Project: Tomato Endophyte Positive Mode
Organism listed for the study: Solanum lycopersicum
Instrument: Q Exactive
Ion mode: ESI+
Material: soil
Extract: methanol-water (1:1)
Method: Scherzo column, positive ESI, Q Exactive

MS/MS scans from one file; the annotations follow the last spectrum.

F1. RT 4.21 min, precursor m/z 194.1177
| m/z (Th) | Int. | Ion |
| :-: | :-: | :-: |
| 87.0442 | 2 |  |
| 98.0603 | 3 |  |
| 107.0492 | 12 | C7H7O+ (C4H9NO lost) |
| 135.0442 | 94 | C8H7O2+ (C3H9N lost) |
| 148.0759 | 3 |  |
| 166.0865 | 4 |  |
| 170.9142 | 4 |  |
| 176.0705 | 2 |  |
| 188.9248 | 20 |  |
| 194.1178 | 100 | precursor |
F2. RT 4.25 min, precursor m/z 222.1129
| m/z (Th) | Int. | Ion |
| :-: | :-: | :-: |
| 88.0217 | 12 |  |
| 88.0395 | 13 | C3H6NO2+ |
| 89.0058 | 10 |  |
| 91.0544 | 41 | C7H7+ |
| 100.0396 | 3 |  |
| 106.0500 | 1 |  |
| 107.0494 | 7 | C7H7O+ |
| 117.0008 | 3 |  |
| 118.0414 | 13 | C8H6O+• |
| 119.0493 | 72 | C8H7O+ |
| 126.0553 | 3 |  |
| 134.0273 | 2 |  |
| 135.0112 | 3 |  |
| 135.0442 | 41 | C8H7O2+ (C4H9NO lost) |
| 146.0447 | 3 |  |
| 158.0278 | 2 |  |
| 163.0393 | 16 | C9H7O3+ (C3H9N lost) |
| 176.0374 | 3 |  |
| 178.1229 | 50 | C11H16NO+ (CO2 lost) |
| 222.1130 | 100 | precursor |
F3. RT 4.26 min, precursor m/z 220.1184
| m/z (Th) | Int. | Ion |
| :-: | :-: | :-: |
| 70.0292 | 2 | C3H4NO+ |
| 72.0448 | 6 | C3H6NO+ |
| 73.0286 | 3 | C3H5O2+ |
| 84.0447 | 5 |  |
| 85.0650 | 100 | C5H9O+ |
| 86.0603 | 4 |  |
| 90.0551 | 60 | C3H8NO2+ |
| 95.0493 | 3 | C6H7O+ |
| 98.0236 | 3 | C4H4NO2+ |
| 114.0553 | 5 |  |
| 114.0915 | 3 |  |
| 116.0343 | 6 | C4H6NO3+ |
| 124.0759 | 7 | C7H10NO+ (C2H8O4 lost) |
| 128.0341 | 3 |  |
| 128.0707 | 5 |  |
| 131.0703 | 3 |  |
| 132.0657 | 19 |  |
| 135.0683 | 3 |  |
| 142.0865 | 16 | C7H12NO2+ (C2H6O3 lost) |
| 160.0609 | 3 |  |
| 160.0973 | 2 | C7H14NO3+ (C2H4O2 lost) |
| 174.0769 | 7 |  |
| 174.1129 | 2 | C8H16NO3+ (CH2O2 lost) |
| 184.0972 | 23 | C9H14NO3+ (2 H2O lost) |
| 192.0656 | 5 |  |
| 196.9319 | 3 |  |
| 202.1076 | 57 | C9H16NO4+ (H2O lost) |
| 220.1174 | 19 | precursor |
F4. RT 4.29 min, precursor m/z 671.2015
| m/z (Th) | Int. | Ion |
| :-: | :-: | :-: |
| 175.0582 | 4 | C5H12NaO5+ |
| 203.0529 | 2 | C6H12NaO6+ |
| 213.0373 | 2 | C7H10NaO6+ |
| 305.0860 | 1 |  |
| 307.0996 | 25 | C10H20NaO9+ |
| 327.0695 | 1 |  |
| 329.0831 | 2 |  |
| 375.1266 | 1 | C14H24NaO10+ |
| 387.0912 | 5 | C14H20NaO11+ |
| 405.1373 | 7 | C15H26NaO11+ |
| 481.1536 | 31 | C17H30NaO14+ |
| 519.1354 | 1 | C21H27O15+ |
| 523.1631 | 4 | C19H32NaO15+ |
| 595.1847 | 1 |  |
| 671.2018 | 100 | precursor |
F5. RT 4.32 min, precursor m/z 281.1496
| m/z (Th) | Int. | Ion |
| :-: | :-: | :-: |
| 72.0811 | 2 | C4H10N+ |
| 81.0337 | 1 |  |
| 81.0448 | 1 |  |
| 85.0287 | 1 |  |
| 100.0759 | 1 |  |
| 105.0700 | 2 | C8H9+ |
| 107.0493 | 5 | C7H7O+ |
| 109.0285 | 4 | C6H5O2+ |
| 122.0714 | 1 |  |
| 123.0792 | 6 |  |
| 133.0649 | 3 | C9H9O+ |
| 134.0602 | 22 | C8H8NO+ |
| 136.0757 | 2 | C8H10NO+ |
| 147.0442 | 3 | C9H7O2+ |
| 148.0757 | 2 | C9H10NO+ |
| 172.9527 | 2 |  |
| 176.0708 | 5 | C10H10NO2+ |
| 235.1445 | 28 | C13H19N2O2+ (CH2O2 lost) |
| 281.1496 | 100 | precursor |

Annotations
F1 (194.1177): The ion is C11H16NO2+.
F2 (222.1129): The ion is C12H16NO3+.
F3 (220.1184): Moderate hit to pantothenic acid, CC(C)(CO)C(O)C(=O)NCCC(=O)O; C9H17NO5 as [M+H]+. The formula is firmer than the structure. (Organic oxygen compounds / Organooxygen compounds)
F4 (671.2015): Ion C24H40NaO20+, likely [M+Na]+ of C24H40O20; structure open. Class: Organooxygen compounds. Confidence 0.97.
F5 (281.1496): Best ion formula, uncertain: C14H21N2O4+. Class: Carboxylic acids and derivatives.
Structure candidates for C14H20N2O4 [M+H]+, most likely first: CCC(C)C(N=Cc1c(CO)cnc(C)c1O)C(=O)O, p=0.17; Val-Tyr, CC(C)C(N)C(=O)NC(Cc1ccc(O)cc1)C(=O)O, p=0.03; other, p=0.80
